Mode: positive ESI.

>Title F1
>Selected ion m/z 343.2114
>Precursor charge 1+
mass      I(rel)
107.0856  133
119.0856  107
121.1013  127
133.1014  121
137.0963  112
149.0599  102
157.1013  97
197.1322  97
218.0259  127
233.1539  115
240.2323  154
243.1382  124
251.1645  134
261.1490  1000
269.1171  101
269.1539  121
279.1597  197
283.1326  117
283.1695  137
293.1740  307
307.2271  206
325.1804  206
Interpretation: Likely formula C18H30O6 ([M+H]+, ion C18H31O6+). It comes off at 1125 s.
Peak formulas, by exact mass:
  293.1740 C17H25O4+ (CH6O2 lost)
  279.1597 C16H23O4+ (C2H8O2 lost)
  261.1490 C16H21O3+ (C2H10O3 lost)
  251.1645 C15H23O3+ (C3H8O3 lost)
  243.1382 C16H19O2+
  233.1539 C15H21O2+
  197.1322 C15H17+
  157.1013 C12H13+
  149.0599 C9H9O2+
  137.0963 C9H13O+
  133.1014 C10H13+
  121.1013 C9H13+
  119.0856 C9H11+
  107.0856 C8H11+

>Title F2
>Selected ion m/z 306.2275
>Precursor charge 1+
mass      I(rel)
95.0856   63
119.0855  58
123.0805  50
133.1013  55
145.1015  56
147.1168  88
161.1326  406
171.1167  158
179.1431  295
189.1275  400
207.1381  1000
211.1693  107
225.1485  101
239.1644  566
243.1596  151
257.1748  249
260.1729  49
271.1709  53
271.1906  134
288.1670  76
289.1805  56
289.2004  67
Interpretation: Likely formula C15H28O5 ([M+NH4]+, ion C15H32NO5+). It comes off at 1133 s.
Peak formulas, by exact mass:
  289.2004 C15H29O5+ (NH3 lost)
  271.1906 C15H27O4+ (H2O + NH3 lost)
  257.1748 C14H25O4+ (CH7NO lost)
  243.1596 C13H23O4+ (C2H9NO lost)
  239.1644 C14H23O3+ (CH9NO2 lost)
  225.1485 C13H21O3+ (C2H11NO2 lost)
  211.1693 C13H23O2+ (C2H9NO3 lost)
  207.1381 C13H19O2+ (C2H13NO3 lost)
  189.1275 C13H17O+
  179.1431 C12H19O+
  161.1326 C12H17+
  147.1168 C11H15+
  145.1015 C11H13+
  133.1013 C10H13+
  123.0805 C8H11O+
  119.0855 C9H11+
  95.0856 C7H11+

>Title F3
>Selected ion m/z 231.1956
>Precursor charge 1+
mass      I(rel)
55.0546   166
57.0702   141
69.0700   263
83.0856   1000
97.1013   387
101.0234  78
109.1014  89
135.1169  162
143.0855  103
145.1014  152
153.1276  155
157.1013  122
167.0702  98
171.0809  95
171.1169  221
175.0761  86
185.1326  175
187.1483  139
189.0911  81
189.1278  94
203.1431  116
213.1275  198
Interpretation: Likely formula C13H26O3 ([M+H]+, ion C13H27O3+). It comes off at 1113 s.
Peak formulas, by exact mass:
  153.1276 C10H17O+ (C3H10O2 lost)
  135.1169 C10H15+ (C3H12O3 lost)
  109.1014 C8H13+
  97.1013 C7H13+
  83.0856 C6H11+
  69.0700 C5H9+
  57.0702 C4H9+
  55.0546 C4H7+

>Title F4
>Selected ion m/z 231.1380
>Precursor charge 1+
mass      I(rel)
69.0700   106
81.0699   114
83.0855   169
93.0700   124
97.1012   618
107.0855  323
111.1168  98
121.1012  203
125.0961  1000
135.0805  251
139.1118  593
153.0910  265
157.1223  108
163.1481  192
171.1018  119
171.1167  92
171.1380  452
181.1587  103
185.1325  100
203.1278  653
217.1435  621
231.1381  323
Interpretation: Composition C15H19O2+; not identified further. It comes off at 1165 s.
Peak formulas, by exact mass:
  231.1381 C15H19O2+ precursor
  185.1325 C14H17+ (CH2O2 lost)
  171.1167 C13H15+ (C2H4O2 lost)
  153.0910 C9H13O2+ (C6H6 lost)
  139.1118 C9H15O+ (C6H4O lost)
  135.0805 C9H11O+ (C6H8O lost)
  125.0961 C8H13O+
  121.1012 C9H13+
  111.1168 C8H15+
  107.0855 C8H11+
  97.1012 C7H13+
  93.0700 C7H9+
  83.0855 C6H11+
  81.0699 C6H9+
  69.0700 C5H9+

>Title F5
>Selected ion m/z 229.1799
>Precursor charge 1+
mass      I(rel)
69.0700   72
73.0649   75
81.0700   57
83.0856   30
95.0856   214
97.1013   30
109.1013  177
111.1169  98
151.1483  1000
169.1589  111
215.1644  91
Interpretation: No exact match. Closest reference: 3-hydroxy-8-undecenoic acid, CCC=CCCCCC(O)CC(=O)O ([M+H]+ 201.1485), shifted by +28.0313 (+C2H4). Formula C13H24O3, [M+H]+. The formula is firmer than the structure. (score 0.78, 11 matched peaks). It comes off at 1151 s.
Peak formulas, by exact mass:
  169.1589 C11H21O+ (C2H4O2 lost)
  151.1483 C11H19+ (C2H6O3 lost)
  111.1169 C8H15+
  109.1013 C8H13+
  97.1013 C7H13+
  95.0856 C7H11+
  83.0856 C6H11+
  81.0700 C6H9+
  69.0700 C5H9+

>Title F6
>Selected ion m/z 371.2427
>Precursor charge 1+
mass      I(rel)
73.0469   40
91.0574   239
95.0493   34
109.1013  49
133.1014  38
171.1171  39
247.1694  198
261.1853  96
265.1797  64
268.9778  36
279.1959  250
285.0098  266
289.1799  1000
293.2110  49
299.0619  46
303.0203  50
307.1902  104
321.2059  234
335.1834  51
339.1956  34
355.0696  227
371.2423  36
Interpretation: Likely formula C20H34O6 ([M+H]+, ion C20H35O6+). It comes off at 1259 s.
Peak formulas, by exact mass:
  371.2423 C20H35O6+ precursor
  321.2059 C19H29O4+ (CH6O2 lost)
  307.1902 C18H27O4+ (C2H8O2 lost)
  293.2110 C18H29O3+ (C2H6O3 lost)
  289.1799 C18H25O3+ (C2H10O3 lost)
  279.1959 C17H27O3+ (C3H8O3 lost)
  265.1797 C16H25O3+
  261.1853 C17H25O2+
  109.1013 C8H13+

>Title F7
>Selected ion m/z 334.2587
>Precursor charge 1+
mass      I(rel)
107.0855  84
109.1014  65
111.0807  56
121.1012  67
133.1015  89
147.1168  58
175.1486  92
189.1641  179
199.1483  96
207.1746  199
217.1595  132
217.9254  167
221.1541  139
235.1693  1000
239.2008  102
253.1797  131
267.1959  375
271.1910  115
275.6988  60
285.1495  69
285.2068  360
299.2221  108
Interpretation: Likely formula C17H32O5 ([M+NH4]+, ion C17H36NO5+). It comes off at 1252 s.
Peak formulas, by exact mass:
  299.2221 C17H31O4+ (H2O + NH3 lost)
  285.2068 C16H29O4+ (CH7NO lost)
  271.1910 C15H27O4+ (C2H9NO lost)
  267.1959 C16H27O3+ (CH9NO2 lost)
  253.1797 C15H25O3+ (C2H11NO2 lost)
  239.2008 C15H27O2+ (C2H9NO3 lost)
  235.1693 C15H23O2+ (C2H13NO3 lost)
  221.1541 C14H21O2+
  217.1595 C15H21O+
  207.1746 C14H23O+
  189.1641 C14H21+
  175.1486 C13H19+
  147.1168 C11H15+
  133.1015 C10H13+
  121.1012 C9H13+
  111.0807 C7H11O+
  109.1014 C8H13+
  107.0855 C8H11+

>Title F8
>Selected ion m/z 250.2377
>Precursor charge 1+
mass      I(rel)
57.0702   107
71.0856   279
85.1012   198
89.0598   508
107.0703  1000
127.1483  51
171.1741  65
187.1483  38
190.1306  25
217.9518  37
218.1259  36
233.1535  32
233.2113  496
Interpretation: Likely formula C13H28O3 ([M+NH4]+, ion C13H32NO3+). Likely class: Organooxygen compounds. It comes off at 1200 s.
Peak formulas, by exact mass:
  233.2113 C13H29O3+ (NH3 lost)
  171.1741 C11H23O+ (C2H9NO2 lost)
  127.1483 C9H19+
  107.0703 C4H11O3+
  85.1012 C6H13+
  71.0856 C5H11+
  57.0702 C4H9+
Ranked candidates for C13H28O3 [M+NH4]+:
  2-(2-nonoxyethoxy)ethanol, CCCCCCCCCOCCOCCO (0.41)
  2-[2-(7-methyloctoxy)ethoxy]ethanol, CC(C)CCCCCCOCCOCCO (0.09)
  2-[2-(6-methyloctoxy)ethoxy]ethanol, CCC(C)CCCCCOCCOCCO (0.04)
  not listed (0.46)

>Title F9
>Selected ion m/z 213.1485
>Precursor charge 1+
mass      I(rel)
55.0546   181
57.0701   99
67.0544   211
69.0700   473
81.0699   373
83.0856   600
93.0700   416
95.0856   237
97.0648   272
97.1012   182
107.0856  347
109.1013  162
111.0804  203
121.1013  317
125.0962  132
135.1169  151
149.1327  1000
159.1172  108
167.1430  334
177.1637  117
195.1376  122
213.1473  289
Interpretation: Level 2: Dodecanedioic acid | C12H22O4 | [M+H-H2O]+ | O=C(O)CCCCCCCCCCC(=O)O Chain, branch and double-bond positions are not determined. It comes off at 1300 s.
Peak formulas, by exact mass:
  213.1473 C12H21O3+ precursor
  195.1376 C12H19O2+ (H2O lost)
  167.1430 C11H19O+ (CH2O2 lost)
  159.1172 C12H15+ (3 H2O lost)
  149.1327 C11H17+ (CH2O2 + H2O lost)
  135.1169 C10H15+ (C2H6O3 lost)
  125.0962 C8H13O+ (C4H8O2 lost)
  121.1013 C9H13+ (C3H8O3 lost)
  111.0804 C7H11O+
  109.1013 C8H13+
  107.0856 C8H11+
  97.1012 C7H13+
  97.0648 C6H9O+
  95.0856 C7H11+
  93.0700 C7H9+
  83.0856 C6H11+
  81.0699 C6H9+
  69.0700 C5H9+
  67.0544 C5H7+
  57.0701 C4H9+
  55.0546 C4H7+

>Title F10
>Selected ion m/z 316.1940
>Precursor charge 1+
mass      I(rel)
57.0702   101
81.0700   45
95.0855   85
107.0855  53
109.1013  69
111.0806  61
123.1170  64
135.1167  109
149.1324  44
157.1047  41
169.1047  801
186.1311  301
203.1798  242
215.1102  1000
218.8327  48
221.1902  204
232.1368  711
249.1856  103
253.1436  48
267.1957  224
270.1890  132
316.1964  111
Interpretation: Likely formula C16H29NO3S ([M+H]+, ion C16H30NO3S+). It comes off at 1186 s.
Peak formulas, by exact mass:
  316.1964 C16H30NO3S+ precursor
  270.1890 C15H28NOS+ (CH2O2 lost)
  267.1957 C16H27O3+ (H3NS lost)
  249.1856 C16H25O2+ (H5NOS lost)
  232.1368 C11H22NO2S+ (C5H8O lost)
  221.1902 C15H25O+ (CH5NO2S lost)
  215.1102 C11H19O2S+
  203.1798 C15H23+
  186.1311 C10H20NS+
  169.1047 C10H17S+
  157.1047 C9H17S+
  149.1324 C11H17+
  135.1167 C10H15+
  123.1170 C9H15+
  111.0806 C7H11O+
  109.1013 C8H13+
  107.0855 C8H11+
  95.0855 C7H11+
  81.0700 C6H9+
  57.0702 C4H9+

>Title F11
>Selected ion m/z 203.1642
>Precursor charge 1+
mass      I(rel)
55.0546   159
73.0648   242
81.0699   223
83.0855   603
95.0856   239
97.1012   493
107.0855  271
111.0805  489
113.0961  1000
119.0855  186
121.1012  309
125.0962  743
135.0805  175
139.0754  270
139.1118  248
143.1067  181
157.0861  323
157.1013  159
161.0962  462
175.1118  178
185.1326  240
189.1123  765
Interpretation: Likely formula C11H22O3 ([M+H]+, ion C11H23O3+). It comes off at 1186 s.
Peak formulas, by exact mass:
  143.1067 C8H15O2+ (C3H8O lost)
  139.1118 C9H15O+ (C2H8O2 lost)
  125.0962 C8H13O+ (C3H10O2 lost)
  121.1012 C9H13+ (C2H10O3 lost)
  119.0855 C9H11+ (C2H12O3 lost)
  113.0961 C7H13O+ (C4H10O2 lost)
  111.0805 C7H11O+ (C4H12O2 lost)
  107.0855 C8H11+ (C3H12O3 lost)
  97.1012 C7H13+
  95.0856 C7H11+
  83.0855 C6H11+
  81.0699 C6H9+
  73.0648 C4H9O+
  55.0546 C4H7+

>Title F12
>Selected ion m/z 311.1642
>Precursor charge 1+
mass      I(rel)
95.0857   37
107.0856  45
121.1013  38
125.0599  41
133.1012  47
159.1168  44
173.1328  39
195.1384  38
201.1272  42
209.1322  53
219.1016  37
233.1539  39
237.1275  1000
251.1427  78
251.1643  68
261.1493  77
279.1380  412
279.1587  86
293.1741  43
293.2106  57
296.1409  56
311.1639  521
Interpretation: Composition C20H23O3+; not identified further. It comes off at 1139 s.
Peak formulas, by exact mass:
  311.1639 C20H23O3+ precursor
  279.1380 C19H19O2+ (CH4O lost)
  261.1493 C16H21O3+ (C4H2 lost)
  251.1427 C18H19O+ (C2H4O2 lost)
  237.1275 C17H17O+ (C3H6O2 lost)
  209.1322 C16H17+
  201.1272 C14H17O+
  159.1168 C12H15+
  133.1012 C10H13+
  125.0599 C7H9O2+
  107.0856 C8H11+

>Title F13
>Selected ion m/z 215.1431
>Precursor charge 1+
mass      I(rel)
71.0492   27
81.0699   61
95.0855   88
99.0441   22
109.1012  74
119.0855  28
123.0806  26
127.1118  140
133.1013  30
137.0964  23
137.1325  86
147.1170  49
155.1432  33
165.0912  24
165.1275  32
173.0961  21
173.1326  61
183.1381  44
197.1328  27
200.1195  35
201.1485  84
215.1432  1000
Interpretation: Composition C15H19O+; not identified further. It comes off at 1289 s.
Peak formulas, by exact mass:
  215.1432 C15H19O+ precursor
  200.1195 C14H16O+•
  197.1328 C15H17+ (H2O lost)
  173.1326 C13H17+ (C2H2O lost)
  173.0961 C12H13O+ (C3H6 lost)
  165.1275 C11H17O+ (C4H2 lost)
  147.1170 C11H15+ (C4H4O lost)
  137.0964 C9H13O+ (C6H6 lost)
  133.1013 C10H13+ (C5H6O lost)
  127.1118 C8H15O+ (C7H4 lost)
  123.0806 C8H11O+ (C7H8 lost)
  119.0855 C9H11+ (C6H8O lost)
  109.1012 C8H13+
  95.0855 C7H11+
  81.0699 C6H9+
  71.0492 C4H7O+

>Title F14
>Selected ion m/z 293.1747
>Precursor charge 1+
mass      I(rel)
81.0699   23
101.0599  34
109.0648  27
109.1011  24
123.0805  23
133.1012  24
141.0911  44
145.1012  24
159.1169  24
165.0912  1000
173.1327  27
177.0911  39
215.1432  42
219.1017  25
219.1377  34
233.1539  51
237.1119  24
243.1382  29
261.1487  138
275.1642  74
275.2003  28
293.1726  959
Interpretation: No annotation. It comes off at 1156 s.

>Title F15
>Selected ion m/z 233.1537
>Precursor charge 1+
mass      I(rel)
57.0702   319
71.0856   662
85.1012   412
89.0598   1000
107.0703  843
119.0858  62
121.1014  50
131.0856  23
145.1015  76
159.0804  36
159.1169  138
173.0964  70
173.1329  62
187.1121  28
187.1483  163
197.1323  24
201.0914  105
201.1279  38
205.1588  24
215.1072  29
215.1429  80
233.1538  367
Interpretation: Composition C15H21O2+; not identified further. It comes off at 1201 s.
Peak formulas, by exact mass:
  233.1538 C15H21O2+ precursor
  215.1429 C15H19O+ (H2O lost)
  187.1483 C14H19+ (CH2O2 lost)
  173.1329 C13H17+ (C2H4O2 lost)
  173.0964 C12H13O+ (C3H8O lost)
  159.1169 C12H15+ (C3H6O2 lost)
  145.1015 C11H13+ (C4H8O2 lost)
  121.1014 C9H13+
  119.0858 C9H11+
  85.1012 C6H13+
  71.0856 C5H11+
  57.0702 C4H9+

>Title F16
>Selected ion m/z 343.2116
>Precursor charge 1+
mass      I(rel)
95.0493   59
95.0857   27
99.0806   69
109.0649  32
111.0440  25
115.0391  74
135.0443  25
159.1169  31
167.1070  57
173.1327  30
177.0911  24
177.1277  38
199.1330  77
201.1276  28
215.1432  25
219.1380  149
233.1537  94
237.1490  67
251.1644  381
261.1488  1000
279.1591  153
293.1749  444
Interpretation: Likely formula C18H30O6 ([M+H]+, ion C18H31O6+). It comes off at 1149 s.
Peak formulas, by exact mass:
  293.1749 C17H25O4+ (CH6O2 lost)
  279.1591 C16H23O4+ (C2H8O2 lost)
  261.1488 C16H21O3+ (C2H10O3 lost)
  251.1644 C15H23O3+ (C3H8O3 lost)
  237.1490 C14H21O3+
  233.1537 C15H21O2+
  199.1330 C11H19O3+
  167.1070 C10H15O2+
  115.0391 C5H7O3+
  99.0806 C6H11O+
  95.0493 C6H7O+

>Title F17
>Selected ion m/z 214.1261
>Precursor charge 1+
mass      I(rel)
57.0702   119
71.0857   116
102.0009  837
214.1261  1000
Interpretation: Composition C11H20NOS+; not identified further. It comes off at 1110 s.
Peak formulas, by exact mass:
  214.1261 C11H20NOS+ precursor
  102.0009 C3H4NOS+
  71.0857 C5H11+
  57.0702 C4H9+

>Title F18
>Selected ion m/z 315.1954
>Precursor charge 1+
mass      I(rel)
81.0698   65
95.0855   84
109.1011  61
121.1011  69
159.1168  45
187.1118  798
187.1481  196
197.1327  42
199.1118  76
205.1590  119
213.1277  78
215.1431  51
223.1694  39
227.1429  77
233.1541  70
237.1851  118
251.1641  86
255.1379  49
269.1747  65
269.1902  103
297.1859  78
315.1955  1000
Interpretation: Composition C20H27O3+; not identified further. It comes off at 1229 s.
Peak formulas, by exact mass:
  315.1955 C20H27O3+ precursor
  297.1859 C20H25O2+ (H2O lost)
  269.1902 C19H25O+ (CH2O2 lost)
  255.1379 C17H19O2+ (C3H8O lost)
  251.1641 C15H23O3+ (C5H4 lost)
  233.1541 C15H21O2+ (C5H6O lost)
  227.1429 C16H19O+ (C4H8O2 lost)
  223.1694 C14H23O2+ (C6H4O lost)
  215.1431 C15H19O+
  213.1277 C15H17O+
  205.1590 C14H21O+
  199.1118 C14H15O+
  197.1327 C15H17+
  187.1481 C14H19+
  187.1118 C13H15O+
  159.1168 C12H15+
  121.1011 C9H13+
  109.1011 C8H13+
  95.0855 C7H11+
  81.0698 C6H9+

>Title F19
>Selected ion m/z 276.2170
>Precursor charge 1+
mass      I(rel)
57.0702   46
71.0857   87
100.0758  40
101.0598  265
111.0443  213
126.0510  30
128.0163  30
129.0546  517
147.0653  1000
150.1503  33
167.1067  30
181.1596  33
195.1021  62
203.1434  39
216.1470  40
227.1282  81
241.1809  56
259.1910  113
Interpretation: Composition C14H30NO4+; not identified further. It comes off at 1213 s.
Peak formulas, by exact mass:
  259.1910 C14H27O4+ (NH3 lost)
  241.1809 C14H25O3+ (H2O + NH3 lost)
  147.0653 C6H11O4+
  129.0546 C6H9O3+
  111.0443 C6H7O2+
  101.0598 C5H9O2+
  71.0857 C5H11+
  57.0702 C4H9+

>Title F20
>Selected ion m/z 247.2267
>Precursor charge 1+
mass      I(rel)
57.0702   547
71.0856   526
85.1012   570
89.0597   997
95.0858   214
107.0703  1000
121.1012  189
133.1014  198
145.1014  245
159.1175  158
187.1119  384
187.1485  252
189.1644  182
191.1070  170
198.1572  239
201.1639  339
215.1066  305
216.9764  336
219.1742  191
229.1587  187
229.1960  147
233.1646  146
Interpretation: Likely formula C14H30O3 ([M+H]+, ion C14H31O3+). Likely class: Organooxygen compounds. It comes off at 1267 s.
Peak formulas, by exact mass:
  121.1012 C9H13+
  107.0703 C4H11O3+
  95.0858 C7H11+
  85.1012 C6H13+
  71.0856 C5H11+
  57.0702 C4H9+
Ranked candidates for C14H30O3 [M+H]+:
  2-(2-decoxyethoxy)ethanol, CCCCCCCCCCOCCOCCO (0.34)
  not listed (0.66)

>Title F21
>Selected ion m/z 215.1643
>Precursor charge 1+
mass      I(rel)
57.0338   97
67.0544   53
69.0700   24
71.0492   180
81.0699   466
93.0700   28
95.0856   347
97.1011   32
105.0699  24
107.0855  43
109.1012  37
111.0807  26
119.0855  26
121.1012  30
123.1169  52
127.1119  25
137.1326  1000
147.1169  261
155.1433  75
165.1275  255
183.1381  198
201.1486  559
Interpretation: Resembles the [M+H]+ spectrum of 3-hydroxy-8-undecenoic acid (CCC=CCCCCC(O)CC(=O)O, m/z 201.1485); the precursor differs by +CH2. Formula C12H22O3, [M+H]+. The scaffold is a hypothesis. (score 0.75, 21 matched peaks). It comes off at 1132 s.
Peak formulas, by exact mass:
  201.1486 C11H21O3+ (CH2 lost)
  183.1381 C11H19O2+ (CH4O lost)
  165.1275 C11H17O+ (CH6O2 lost)
  155.1433 C10H19O+ (C2H4O2 lost)
  147.1169 C11H15+ (CH8O3 lost)
  137.1326 C10H17+ (C2H6O3 lost)
  123.1169 C9H15+ (C3H8O3 lost)
  121.1012 C9H13+ (C3H10O3 lost)
  119.0855 C9H11+ (C3H12O3 lost)
  111.0807 C7H11O+
  109.1012 C8H13+
  107.0855 C8H11+
  105.0699 C8H9+
  97.1011 C7H13+
  95.0856 C7H11+
  93.0700 C7H9+
  81.0699 C6H9+
  71.0492 C4H7O+
  69.0700 C5H9+
  67.0544 C5H7+

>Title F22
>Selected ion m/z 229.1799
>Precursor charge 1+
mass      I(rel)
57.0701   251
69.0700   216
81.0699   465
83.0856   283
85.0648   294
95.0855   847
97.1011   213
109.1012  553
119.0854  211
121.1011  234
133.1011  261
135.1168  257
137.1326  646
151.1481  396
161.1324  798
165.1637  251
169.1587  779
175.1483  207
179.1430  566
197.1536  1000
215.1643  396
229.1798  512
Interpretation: Level 3: related to the [M+H]+ ion of Methyl jasmonate, CCC=CCC1C(=O)CCC1CC(=O)OC, with +H4 (+4.0313 Da). Likely C13H24O3, observed as [M+H]+. The formula is firmer than the structure. It comes off at 1279 s.
Peak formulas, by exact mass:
  229.1798 C13H25O3+ precursor
  197.1536 C12H21O2+ (CH4O lost)
  179.1430 C12H19O+ (CH6O2 lost)
  169.1587 C11H21O+ (C2H4O2 lost)
  165.1637 C12H21+ (CH2O2 + H2O lost)
  161.1324 C12H17+ (CH8O3 lost)
  151.1481 C11H19+ (C2H6O3 lost)
  137.1326 C10H17+ (C3H8O3 lost)
  135.1168 C10H15+ (C3H10O3 lost)
  133.1011 C10H13+ (C3H12O3 lost)
  121.1011 C9H13+
  119.0854 C9H11+
  109.1012 C8H13+
  97.1011 C7H13+
  95.0855 C7H11+
  85.0648 C5H9O+
  83.0856 C6H11+
  81.0699 C6H9+
  69.0700 C5H9+
  57.0701 C4H9+

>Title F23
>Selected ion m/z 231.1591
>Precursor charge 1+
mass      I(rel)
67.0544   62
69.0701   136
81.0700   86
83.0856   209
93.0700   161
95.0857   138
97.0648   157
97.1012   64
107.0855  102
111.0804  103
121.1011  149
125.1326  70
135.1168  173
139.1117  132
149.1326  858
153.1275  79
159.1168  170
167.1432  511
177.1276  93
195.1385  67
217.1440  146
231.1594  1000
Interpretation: [M+H]+ of Dodecanedioic acid (C12H22O4); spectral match. O=C(O)CCCCCCCCCCC(=O)O Chain isomers are possible. It comes off at 1300 s.
Peak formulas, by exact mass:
  231.1594 C12H23O4+ precursor
  195.1385 C12H19O2+ (2 H2O lost)
  177.1276 C12H17O+ (3 H2O lost)
  167.1432 C11H19O+ (CH2O2 + H2O lost)
  159.1168 C12H15+ (H8O4 lost)
  149.1326 C11H17+ (CH6O4 lost)
  135.1168 C10H15+ (C2H8O4 lost)
  125.1326 C9H17+
  121.1011 C9H13+
  111.0804 C7H11O+
  107.0855 C8H11+
  97.1012 C7H13+
  97.0648 C6H9O+
  95.0857 C7H11+
  93.0700 C7H9+
  83.0856 C6H11+
  81.0700 C6H9+
  69.0701 C5H9+
  67.0544 C5H7+

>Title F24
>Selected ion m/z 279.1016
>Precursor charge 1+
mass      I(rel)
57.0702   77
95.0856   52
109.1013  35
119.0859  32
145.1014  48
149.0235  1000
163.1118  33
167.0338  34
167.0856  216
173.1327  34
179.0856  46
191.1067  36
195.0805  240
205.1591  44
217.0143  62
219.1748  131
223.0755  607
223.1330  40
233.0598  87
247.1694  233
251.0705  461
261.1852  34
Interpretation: Composition C18H15O3+; not identified further. It comes off at 1256 s.
Peak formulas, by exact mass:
  251.0705 C16H11O3+ (C2H4 lost)
  233.0598 C16H9O2+ (C2H6O lost)
  223.0755 C15H11O2+ (C3H4O lost)
  195.0805 C14H11O+ (C4H4O2 lost)
  179.0856 C14H11+
  167.0856 C13H11+
  149.0235 C8H5O3+

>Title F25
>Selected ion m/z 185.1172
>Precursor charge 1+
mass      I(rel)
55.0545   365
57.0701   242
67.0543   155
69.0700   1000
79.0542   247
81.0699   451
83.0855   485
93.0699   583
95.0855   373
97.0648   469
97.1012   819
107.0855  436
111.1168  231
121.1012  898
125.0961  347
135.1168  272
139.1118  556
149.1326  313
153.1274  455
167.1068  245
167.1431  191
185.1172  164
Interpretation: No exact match. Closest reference: FA 13:1;O2 ([M+H-H2O]+ 227.1642), shifted by -42.0470 (-C3H6). Ion formula C10H17O3+. The link is tentative. It comes off at 1168 s.
Peak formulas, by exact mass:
  185.1172 C10H17O3+ precursor
  139.1118 C9H15O+ (CH2O2 lost)
  125.0961 C8H13O+ (C2H4O2 lost)
  121.1012 C9H13+ (CH2O2 + H2O lost)
  111.1168 C8H15+ (C2H2O3 lost)
  107.0855 C8H11+ (C2H6O3 lost)
  97.1012 C7H13+ (C3H4O3 lost)
  97.0648 C6H9O+ (C4H8O2 lost)
  95.0855 C7H11+ (C3H6O3 lost)
  93.0699 C7H9+ (C3H8O3 lost)
  83.0855 C6H11+
  81.0699 C6H9+
  79.0542 C6H7+
  69.0700 C5H9+
  67.0543 C5H7+
  57.0701 C4H9+
  55.0545 C4H7+

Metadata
Source given for the study: environmental samples
This injection: extract: PPL solid-phase extraction; material: marine dissolved organic matter, PPL extract; method: laboratory 24
Study: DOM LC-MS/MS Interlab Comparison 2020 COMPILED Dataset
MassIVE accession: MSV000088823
